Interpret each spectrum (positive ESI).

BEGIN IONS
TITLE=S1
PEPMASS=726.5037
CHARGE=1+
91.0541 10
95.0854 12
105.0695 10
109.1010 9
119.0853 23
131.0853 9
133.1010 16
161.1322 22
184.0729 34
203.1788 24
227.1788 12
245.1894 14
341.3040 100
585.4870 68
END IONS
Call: Ion formula C40H73NO8P+; adduct and structure open. Class: Glycerophospholipids. Confidence 1.00. Observed at 39.2 min.
Peaks:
  91.0541: C7H7+
  95.0854: C7H11+
  105.0695: C8H9+
  109.1010: C8H13+
  119.0853: C9H11+
  131.0853: C10H11+
  133.1010: C10H13+
  161.1322: C12H17+
  184.0729: C5H15NO4P+
  203.1788: C15H23+
  227.1788: C17H23+
  245.1894: C17H25O+
  341.3040: C21H41O3+
  585.4870: C38H65O4+

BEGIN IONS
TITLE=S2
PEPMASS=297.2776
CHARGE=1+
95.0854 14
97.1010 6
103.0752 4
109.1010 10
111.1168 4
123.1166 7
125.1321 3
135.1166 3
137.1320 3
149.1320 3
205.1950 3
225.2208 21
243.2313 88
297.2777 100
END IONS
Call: Ion formula probably C19H37O2+. Confidence 0.81. Observed at 28.1 min.
Ranked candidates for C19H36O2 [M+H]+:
  cyclobutyl pentadecanoate, CCCCCCCCCCCCCCC(=O)OC1CCC1, p=27%
  other, p=73%
Peaks:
  95.0854: C7H11+
  97.1010: C7H13+
  103.0752: C5H11O2+
  109.1010: C8H13+
  111.1168: C8H15+
  123.1166: C9H15+
  225.2208: C15H29O+ (loss of C4H8O)
  243.2313: C15H31O2+ (loss of C4H6)
  297.2777: C19H37O2+ (precursor)

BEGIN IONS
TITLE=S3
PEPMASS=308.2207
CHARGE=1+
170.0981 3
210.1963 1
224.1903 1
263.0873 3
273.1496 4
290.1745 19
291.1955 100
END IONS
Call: Ion formula C18H30NO3+; adduct and structure open. Confidence 1.00. Observed at 6.8 min.
Peaks:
  291.1955: C18H27O3+ (loss of NH3)

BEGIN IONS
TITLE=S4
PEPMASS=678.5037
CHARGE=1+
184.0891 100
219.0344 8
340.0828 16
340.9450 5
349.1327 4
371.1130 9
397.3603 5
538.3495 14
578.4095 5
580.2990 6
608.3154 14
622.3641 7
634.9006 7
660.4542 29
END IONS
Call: Ion formula C36H73NO8P+; adduct and structure open. Confidence 0.96. Observed at 43.3 min.
Peaks:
  538.3495: C26H53NO8P+

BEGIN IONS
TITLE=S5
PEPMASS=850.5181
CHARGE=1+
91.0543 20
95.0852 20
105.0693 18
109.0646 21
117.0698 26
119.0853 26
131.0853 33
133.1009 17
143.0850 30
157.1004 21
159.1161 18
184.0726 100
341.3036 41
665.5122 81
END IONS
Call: [M+H]+ of PS 40:7;O, C46H76NO11P. Confidence 0.91. Observed at 34.3 min.
Peaks:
  91.0543: C7H7+
  95.0852: C7H11+
  105.0693: C8H9+
  109.0646: C7H9O+
  117.0698: C9H9+
  119.0853: C9H11+
  131.0853: C10H11+
  133.1009: C10H13+
  143.0850: C11H11+
  157.1004: C12H13+
  159.1161: C12H15+
  184.0726: C5H15NO4P+
  341.3036: C21H41O3+

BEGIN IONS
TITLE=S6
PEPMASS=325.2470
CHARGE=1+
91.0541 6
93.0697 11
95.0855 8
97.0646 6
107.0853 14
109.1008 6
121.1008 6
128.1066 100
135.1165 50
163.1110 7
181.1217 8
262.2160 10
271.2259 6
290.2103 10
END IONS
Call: Ion formula C18H33N2O3+; adduct and structure open. Confidence 0.96. Observed at 15.2 min.
Peaks:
  91.0541: C7H7+
  93.0697: C7H9+
  95.0855: C7H11+
  97.0646: C6H9O+
  107.0853: C8H11+
  109.1008: C8H13+
  121.1008: C9H13+
  128.1066: C7H14NO+
  135.1165: C10H15+
  163.1110: C11H15O+
  181.1217: C11H17O2+
  262.2160: C17H28NO+ (loss of CH5NO2)
  271.2259: C16H31O3+ (loss of C2H2N2)
  290.2103: C18H28NO2+ (loss of H2O + NH3)

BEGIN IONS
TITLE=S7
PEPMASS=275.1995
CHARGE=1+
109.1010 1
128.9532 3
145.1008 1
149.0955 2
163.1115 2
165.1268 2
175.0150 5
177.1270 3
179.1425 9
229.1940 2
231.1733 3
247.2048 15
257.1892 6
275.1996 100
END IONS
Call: Ion formula C18H27O2+; adduct and structure open. Confidence 0.99. Observed at 8.8 min.
Peaks:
  109.1010: C8H13+
  145.1008: C11H13+
  149.0955: C10H13O+
  163.1115: C11H15O+
  165.1268: C11H17O+
  177.1270: C12H17O+ (loss of C6H10O)
  179.1425: C12H19O+ (loss of C6H8O)
  229.1940: C17H25+ (loss of CH2O2)
  231.1733: C16H23O+ (loss of C2H4O)
  247.2048: C17H27O+ (loss of CO)
  257.1892: C18H25O+ (loss of H2O)
  275.1996: C18H27O2+ (precursor)

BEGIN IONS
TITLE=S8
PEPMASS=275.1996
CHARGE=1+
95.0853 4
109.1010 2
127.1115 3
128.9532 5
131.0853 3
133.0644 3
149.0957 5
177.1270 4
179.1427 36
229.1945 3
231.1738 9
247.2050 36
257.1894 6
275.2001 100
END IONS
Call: Ion formula C18H27O2+; adduct and structure open. Confidence 0.99. Observed at 9.9 min.
Peaks:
  95.0853: C7H11+
  109.1010: C8H13+
  127.1115: C8H15O+
  131.0853: C10H11+
  133.0644: C9H9O+
  149.0957: C10H13O+
  177.1270: C12H17O+ (loss of C6H10O)
  179.1427: C12H19O+ (loss of C6H8O)
  229.1945: C17H25+ (loss of CH2O2)
  231.1738: C16H23O+ (loss of C2H4O)
  247.2050: C17H27O+ (loss of CO)
  257.1894: C18H25O+ (loss of H2O)
  275.2001: C18H27O2+ (precursor)

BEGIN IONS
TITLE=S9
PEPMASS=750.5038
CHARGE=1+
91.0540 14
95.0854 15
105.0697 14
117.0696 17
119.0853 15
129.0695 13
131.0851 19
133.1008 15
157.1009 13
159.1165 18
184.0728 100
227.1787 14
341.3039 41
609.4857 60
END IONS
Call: Ion formula C42H73NO8P+; adduct and structure open. Confidence 1.00. Observed at 37.9 min.
Peaks:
  91.0540: C7H7+
  95.0854: C7H11+
  105.0697: C8H9+
  117.0696: C9H9+
  119.0853: C9H11+
  129.0695: C10H9+
  131.0851: C10H11+
  133.1008: C10H13+
  157.1009: C12H13+
  159.1165: C12H15+
  184.0728: C5H15NO4P+
  227.1787: C17H23+
  341.3039: C21H41O3+
  609.4857: C40H65O4+

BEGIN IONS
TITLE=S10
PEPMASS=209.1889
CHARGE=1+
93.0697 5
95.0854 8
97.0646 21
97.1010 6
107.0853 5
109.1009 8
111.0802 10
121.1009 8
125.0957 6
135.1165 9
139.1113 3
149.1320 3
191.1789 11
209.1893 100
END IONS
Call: Likely formula C14H24O ([M+H]+, ion C14H25O+). Confidence 0.80. Observed at 24.3 min.
Peaks:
  93.0697: C7H9+
  95.0854: C7H11+
  97.0646: C6H9O+
  97.1010: C7H13+
  107.0853: C8H11+
  109.1009: C8H13+
  111.0802: C7H11O+ (loss of C7H14)
  121.1009: C9H13+ (loss of C5H12O)
  125.0957: C8H13O+ (loss of C6H12)
  135.1165: C10H15+ (loss of C4H10O)
  139.1113: C9H15O+ (loss of C5H10)
  149.1320: C11H17+ (loss of C3H8O)
  191.1789: C14H23+ (loss of H2O)
  209.1893: C14H25O+ (precursor)

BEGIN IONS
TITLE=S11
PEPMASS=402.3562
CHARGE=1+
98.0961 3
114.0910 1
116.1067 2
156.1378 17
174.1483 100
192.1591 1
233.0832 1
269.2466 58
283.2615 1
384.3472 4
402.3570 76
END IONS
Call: Likely formula C23H47NO4 ([M+H]+, ion C23H48NO4+). Confidence 0.98. Observed at 26.2 min.
Peaks:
  156.1378: C9H18NO+
  174.1483: C9H20NO2+
  269.2466: C17H33O2+
  402.3570: C23H48NO4+ (precursor)

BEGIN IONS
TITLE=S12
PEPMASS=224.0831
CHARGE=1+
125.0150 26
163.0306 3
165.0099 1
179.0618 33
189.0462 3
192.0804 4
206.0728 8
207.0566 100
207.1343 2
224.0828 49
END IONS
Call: Ion formula C12H15ClNO+; adduct and structure open. Class: Benzene and substituted derivatives. Confidence 1.00. Observed at 7.7 min.
Peaks:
  125.0150: C7H6Cl+ (loss of C5H9NO)
  179.0618: C11H12Cl+ (loss of CH3NO)
  206.0728: C12H13ClN+ (loss of H2O)
  207.0566: C12H12ClO+ (loss of NH3)
  224.0828: C12H15ClNO+ (precursor)

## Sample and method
Source: Mus musculus
Mass spectrometer: LTQ Orbitrap Velos
Study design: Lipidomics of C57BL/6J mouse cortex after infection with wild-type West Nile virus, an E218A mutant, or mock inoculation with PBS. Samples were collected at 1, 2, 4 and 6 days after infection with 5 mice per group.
This injection: method: LC-MS/MS lipidomics, positive mode, C18 150 mm; material: brain cortex; extract: MPLEx chloroform/methanol, lipid phase; treatment: mock (PBS); strain: C57BL/6J; time: 6 days
Data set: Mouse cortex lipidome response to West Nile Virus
